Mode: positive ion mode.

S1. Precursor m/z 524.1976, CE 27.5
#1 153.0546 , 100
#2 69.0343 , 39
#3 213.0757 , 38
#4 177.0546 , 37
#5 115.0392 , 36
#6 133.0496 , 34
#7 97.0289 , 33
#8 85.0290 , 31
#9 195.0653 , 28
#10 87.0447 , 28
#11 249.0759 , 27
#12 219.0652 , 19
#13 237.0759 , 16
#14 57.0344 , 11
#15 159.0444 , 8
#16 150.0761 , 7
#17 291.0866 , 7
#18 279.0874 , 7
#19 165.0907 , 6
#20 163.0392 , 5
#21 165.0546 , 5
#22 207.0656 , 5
Likely formula C21H30O14 ([M+NH4]+, ion C21H34NO14+). Estimated probability 0.98.

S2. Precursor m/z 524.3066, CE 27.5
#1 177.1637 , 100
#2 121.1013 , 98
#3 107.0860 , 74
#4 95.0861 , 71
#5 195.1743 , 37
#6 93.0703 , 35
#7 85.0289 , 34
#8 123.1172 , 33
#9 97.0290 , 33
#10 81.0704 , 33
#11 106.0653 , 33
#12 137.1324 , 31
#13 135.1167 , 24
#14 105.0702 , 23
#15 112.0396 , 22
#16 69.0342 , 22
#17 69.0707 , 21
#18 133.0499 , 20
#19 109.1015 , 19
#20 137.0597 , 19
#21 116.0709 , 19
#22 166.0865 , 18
Ion formula C24H46NO11+; adduct and structure open. Estimated probability 1.00.

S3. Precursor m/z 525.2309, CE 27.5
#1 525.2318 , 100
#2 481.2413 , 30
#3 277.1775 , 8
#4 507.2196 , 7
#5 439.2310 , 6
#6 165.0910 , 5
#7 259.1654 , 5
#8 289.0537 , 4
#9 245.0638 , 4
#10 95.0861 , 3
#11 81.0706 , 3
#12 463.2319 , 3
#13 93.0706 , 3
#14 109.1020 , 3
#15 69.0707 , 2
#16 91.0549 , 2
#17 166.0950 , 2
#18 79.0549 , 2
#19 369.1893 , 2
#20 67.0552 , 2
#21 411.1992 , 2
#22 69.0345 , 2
Likely formula C24H38O11 ([M+Na]+, ion C24H38NaO11+). Estimated probability 0.96.

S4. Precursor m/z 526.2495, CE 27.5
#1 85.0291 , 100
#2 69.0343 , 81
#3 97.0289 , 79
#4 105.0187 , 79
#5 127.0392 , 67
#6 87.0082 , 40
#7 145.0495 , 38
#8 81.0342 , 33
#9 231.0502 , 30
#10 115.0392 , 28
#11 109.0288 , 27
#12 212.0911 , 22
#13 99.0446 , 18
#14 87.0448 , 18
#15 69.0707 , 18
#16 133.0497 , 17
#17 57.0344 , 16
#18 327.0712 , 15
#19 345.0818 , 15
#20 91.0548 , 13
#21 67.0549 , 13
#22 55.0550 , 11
Likely formula C22H36O13 ([M+NH4]+, ion C22H40NO13+). Estimated probability 0.99.

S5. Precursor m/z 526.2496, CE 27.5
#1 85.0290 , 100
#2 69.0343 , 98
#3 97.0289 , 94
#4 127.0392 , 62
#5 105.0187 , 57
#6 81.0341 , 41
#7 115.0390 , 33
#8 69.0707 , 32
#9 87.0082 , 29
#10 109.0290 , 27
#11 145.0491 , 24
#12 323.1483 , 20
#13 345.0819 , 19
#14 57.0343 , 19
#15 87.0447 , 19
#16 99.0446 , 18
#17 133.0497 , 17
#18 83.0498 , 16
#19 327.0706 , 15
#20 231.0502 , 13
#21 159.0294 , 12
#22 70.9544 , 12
Likely formula C22H36O13 ([M+NH4]+, ion C22H40NO13+). Estimated probability 0.98.

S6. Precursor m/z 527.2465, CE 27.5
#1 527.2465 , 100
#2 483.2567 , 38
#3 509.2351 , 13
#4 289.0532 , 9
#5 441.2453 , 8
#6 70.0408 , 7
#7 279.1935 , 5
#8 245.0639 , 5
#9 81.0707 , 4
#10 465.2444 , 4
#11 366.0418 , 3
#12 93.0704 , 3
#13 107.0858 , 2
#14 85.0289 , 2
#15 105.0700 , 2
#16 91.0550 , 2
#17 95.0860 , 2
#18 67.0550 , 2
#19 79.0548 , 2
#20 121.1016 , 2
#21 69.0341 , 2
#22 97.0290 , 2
Ion formula C24H40NaO11+; adduct and structure open. Estimated probability 0.93.

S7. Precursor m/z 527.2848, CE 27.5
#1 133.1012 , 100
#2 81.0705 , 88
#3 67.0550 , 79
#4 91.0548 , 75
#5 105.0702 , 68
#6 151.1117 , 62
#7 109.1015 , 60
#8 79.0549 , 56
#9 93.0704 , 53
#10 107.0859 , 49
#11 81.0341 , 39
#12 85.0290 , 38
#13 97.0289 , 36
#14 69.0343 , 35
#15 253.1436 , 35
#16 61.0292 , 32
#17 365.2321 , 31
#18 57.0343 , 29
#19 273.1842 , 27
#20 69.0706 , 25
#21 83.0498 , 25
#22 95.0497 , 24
Ion formula C27H43O10+; adduct and structure open. Estimated probability 0.94.

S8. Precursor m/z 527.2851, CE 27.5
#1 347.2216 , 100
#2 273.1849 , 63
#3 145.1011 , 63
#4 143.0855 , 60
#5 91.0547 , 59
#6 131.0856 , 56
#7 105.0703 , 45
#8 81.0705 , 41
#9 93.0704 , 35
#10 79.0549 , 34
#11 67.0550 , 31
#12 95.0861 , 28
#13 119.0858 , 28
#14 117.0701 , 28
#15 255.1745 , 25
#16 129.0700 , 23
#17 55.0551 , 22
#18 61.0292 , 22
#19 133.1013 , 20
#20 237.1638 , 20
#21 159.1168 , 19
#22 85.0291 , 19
Ion formula C27H43O10+; adduct and structure open. Estimated probability 0.96.

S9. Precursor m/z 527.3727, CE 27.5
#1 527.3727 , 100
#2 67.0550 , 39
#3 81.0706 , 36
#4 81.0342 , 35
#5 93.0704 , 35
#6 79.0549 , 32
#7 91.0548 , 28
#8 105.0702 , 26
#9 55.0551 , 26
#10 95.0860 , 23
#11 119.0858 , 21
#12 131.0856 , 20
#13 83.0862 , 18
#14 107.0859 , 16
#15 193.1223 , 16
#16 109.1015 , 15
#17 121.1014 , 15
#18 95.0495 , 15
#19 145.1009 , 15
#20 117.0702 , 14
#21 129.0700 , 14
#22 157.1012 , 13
Ion formula C33H51O5+; adduct and structure open. Estimated probability 0.97.

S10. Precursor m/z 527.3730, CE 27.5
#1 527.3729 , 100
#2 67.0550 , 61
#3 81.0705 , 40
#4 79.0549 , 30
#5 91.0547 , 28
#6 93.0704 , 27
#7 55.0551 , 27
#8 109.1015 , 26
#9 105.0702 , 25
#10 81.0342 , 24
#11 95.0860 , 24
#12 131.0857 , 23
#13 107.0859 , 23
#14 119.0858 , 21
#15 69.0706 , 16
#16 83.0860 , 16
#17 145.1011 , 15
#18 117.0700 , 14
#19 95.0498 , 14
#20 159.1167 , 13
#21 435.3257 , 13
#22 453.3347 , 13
Ion formula C33H51O5+; adduct and structure open. Estimated probability 0.97.

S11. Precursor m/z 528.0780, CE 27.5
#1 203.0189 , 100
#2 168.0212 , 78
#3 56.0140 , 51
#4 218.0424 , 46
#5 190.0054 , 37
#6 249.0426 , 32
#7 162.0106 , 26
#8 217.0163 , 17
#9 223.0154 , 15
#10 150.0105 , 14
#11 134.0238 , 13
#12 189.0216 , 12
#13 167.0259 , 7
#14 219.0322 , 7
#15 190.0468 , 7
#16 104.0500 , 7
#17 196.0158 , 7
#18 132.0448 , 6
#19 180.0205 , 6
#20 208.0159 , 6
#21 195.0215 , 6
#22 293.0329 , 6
[M+H]+, C22H17ClF3N3O7, FC(F)(F)Oc1ccc(N(C(=O)OC)C(=O)N2COC3(C(=O)OC)Cc4cc(Cl)ccc4C3=N2)cc1, Indoxacarb [level 2].

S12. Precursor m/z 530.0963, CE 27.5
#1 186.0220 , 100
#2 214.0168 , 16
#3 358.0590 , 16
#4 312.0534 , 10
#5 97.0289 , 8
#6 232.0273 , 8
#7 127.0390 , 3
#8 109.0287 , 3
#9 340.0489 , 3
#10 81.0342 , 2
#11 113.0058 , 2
Ion formula probably C21H24NO13S+. Estimated probability 0.57.

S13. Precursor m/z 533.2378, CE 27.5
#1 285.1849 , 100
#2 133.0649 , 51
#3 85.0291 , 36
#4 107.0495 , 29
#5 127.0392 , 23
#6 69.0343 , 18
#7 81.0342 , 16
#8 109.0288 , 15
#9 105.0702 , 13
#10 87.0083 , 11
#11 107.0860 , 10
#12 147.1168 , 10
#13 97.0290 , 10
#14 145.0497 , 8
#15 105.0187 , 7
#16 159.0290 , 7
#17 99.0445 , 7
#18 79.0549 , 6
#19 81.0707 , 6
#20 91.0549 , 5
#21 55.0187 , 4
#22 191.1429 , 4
Likely formula C28H36O10 ([M+H]+, ion C28H37O10+). Estimated probability 0.97.

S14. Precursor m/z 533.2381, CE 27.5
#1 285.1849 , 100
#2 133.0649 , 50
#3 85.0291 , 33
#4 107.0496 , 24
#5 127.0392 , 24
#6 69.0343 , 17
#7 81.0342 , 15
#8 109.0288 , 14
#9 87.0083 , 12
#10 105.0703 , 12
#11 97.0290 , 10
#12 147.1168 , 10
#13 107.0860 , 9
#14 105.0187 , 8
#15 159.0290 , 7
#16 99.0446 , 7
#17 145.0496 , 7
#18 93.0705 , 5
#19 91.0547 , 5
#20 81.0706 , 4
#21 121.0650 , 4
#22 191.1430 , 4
Ion formula C28H37O10+; adduct and structure open. Estimated probability 0.97.

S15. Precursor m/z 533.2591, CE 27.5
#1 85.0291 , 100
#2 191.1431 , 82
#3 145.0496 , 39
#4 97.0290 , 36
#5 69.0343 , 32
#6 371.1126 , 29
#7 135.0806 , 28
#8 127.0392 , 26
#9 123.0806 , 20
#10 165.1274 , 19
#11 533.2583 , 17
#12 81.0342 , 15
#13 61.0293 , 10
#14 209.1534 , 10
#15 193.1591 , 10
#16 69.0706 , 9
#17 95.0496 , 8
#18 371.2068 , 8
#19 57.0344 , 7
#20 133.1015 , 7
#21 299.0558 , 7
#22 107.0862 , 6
Ion formula C25H41O12+; adduct and structure open. Estimated probability 0.98.

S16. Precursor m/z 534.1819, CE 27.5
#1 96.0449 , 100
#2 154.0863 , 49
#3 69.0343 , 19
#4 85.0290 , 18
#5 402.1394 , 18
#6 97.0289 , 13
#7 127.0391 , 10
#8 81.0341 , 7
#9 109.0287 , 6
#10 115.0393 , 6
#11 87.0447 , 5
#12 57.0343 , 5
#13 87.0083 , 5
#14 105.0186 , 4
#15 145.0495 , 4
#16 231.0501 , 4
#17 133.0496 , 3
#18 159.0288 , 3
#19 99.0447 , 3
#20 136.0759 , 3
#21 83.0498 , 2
The ion is best explained as C22H32NO14+.

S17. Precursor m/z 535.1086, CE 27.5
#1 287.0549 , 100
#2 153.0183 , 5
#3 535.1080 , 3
Ion formula C24H23O14+; adduct and structure open. Estimated probability 1.00.

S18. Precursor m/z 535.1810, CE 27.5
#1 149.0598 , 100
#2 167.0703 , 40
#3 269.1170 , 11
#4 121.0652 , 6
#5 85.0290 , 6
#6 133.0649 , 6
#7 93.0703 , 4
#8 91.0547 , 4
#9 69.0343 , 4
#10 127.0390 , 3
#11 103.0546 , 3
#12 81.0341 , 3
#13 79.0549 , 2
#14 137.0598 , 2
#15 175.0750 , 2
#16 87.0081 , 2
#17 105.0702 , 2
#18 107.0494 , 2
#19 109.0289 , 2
Ion formula C26H31O12+; adduct and structure open. Estimated probability 0.90.

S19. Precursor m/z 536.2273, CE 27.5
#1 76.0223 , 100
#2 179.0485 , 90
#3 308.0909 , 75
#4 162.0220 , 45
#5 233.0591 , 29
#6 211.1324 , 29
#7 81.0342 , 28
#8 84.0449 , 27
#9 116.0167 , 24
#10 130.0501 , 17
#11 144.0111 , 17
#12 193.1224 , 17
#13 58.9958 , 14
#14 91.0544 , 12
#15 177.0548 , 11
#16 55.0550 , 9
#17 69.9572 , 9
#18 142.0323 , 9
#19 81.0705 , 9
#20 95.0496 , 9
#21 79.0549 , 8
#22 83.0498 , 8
Likely formula C22H37N3O10S ([M+H]+, ion C22H38N3O10S+). Likely class: Carboxylic acids and derivatives. Estimated probability 0.98.

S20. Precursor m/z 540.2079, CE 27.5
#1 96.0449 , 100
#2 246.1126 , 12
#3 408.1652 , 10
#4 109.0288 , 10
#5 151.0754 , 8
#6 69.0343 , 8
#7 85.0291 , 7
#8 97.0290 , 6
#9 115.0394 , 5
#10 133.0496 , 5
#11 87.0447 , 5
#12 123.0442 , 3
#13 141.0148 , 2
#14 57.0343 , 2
Likely formula C25H33NO12 ([M+H]+, ion C25H34NO12+). Estimated probability 0.90.

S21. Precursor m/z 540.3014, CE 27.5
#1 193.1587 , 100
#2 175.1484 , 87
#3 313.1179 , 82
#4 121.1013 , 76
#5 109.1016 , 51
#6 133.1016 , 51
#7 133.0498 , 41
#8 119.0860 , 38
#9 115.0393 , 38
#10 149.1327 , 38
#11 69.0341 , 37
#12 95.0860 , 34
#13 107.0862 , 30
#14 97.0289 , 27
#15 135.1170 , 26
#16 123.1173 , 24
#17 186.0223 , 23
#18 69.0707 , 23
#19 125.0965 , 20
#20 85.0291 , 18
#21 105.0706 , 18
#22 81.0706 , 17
Likely formula C24H42O12 ([M+NH4]+, ion C24H46NO12+). Estimated probability 0.95.

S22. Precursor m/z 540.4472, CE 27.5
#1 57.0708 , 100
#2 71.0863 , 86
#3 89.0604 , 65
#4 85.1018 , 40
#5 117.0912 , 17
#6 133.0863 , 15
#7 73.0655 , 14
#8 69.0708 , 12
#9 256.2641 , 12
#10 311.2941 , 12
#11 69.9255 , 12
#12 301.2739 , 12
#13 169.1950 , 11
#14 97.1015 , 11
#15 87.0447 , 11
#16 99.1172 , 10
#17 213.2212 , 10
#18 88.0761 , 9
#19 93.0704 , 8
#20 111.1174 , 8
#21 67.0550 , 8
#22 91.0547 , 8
Likely formula C28H58O8 ([M+NH4]+, ion C28H62NO8+). Estimated probability 0.91.
Candidates for C28H58O8 [M+NH4]+, with the chance of each: CCCCCCCCCCCCCCOCCOCCOCCOCCOCCOCCOCCO (0.48) | not listed (0.52)

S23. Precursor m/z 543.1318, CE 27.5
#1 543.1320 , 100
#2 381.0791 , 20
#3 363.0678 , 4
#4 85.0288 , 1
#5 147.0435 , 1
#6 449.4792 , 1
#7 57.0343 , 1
Likely formula C21H28O15 ([M+Na]+, ion C21H28NaO15+). Estimated probability 0.95.

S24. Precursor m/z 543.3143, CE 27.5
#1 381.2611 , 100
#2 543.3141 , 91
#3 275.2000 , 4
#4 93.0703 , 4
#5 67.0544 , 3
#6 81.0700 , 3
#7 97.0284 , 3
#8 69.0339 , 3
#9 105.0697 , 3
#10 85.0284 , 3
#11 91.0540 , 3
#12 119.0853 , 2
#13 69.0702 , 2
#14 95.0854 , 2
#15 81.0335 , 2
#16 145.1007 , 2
Likely formula C26H48O10 ([M+Na]+, ion C26H48NaO10+). Estimated probability 0.96.

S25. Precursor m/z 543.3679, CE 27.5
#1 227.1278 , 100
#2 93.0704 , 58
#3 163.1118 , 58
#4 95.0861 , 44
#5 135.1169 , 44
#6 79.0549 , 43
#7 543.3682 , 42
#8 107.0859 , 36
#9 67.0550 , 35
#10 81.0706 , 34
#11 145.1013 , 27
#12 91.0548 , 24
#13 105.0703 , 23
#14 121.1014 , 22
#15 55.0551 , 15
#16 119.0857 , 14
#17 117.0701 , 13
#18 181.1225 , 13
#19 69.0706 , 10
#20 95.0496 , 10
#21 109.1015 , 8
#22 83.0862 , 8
Ion formula C33H51O6+; adduct and structure open. Estimated probability 0.94.

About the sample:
Source given for the study: Artocarpus heterophyllus
Mass spectrometer: Q Exactive
Title: Reference metabolome of Artocarpus heterophyllus, several tissues, redundant spectra removed
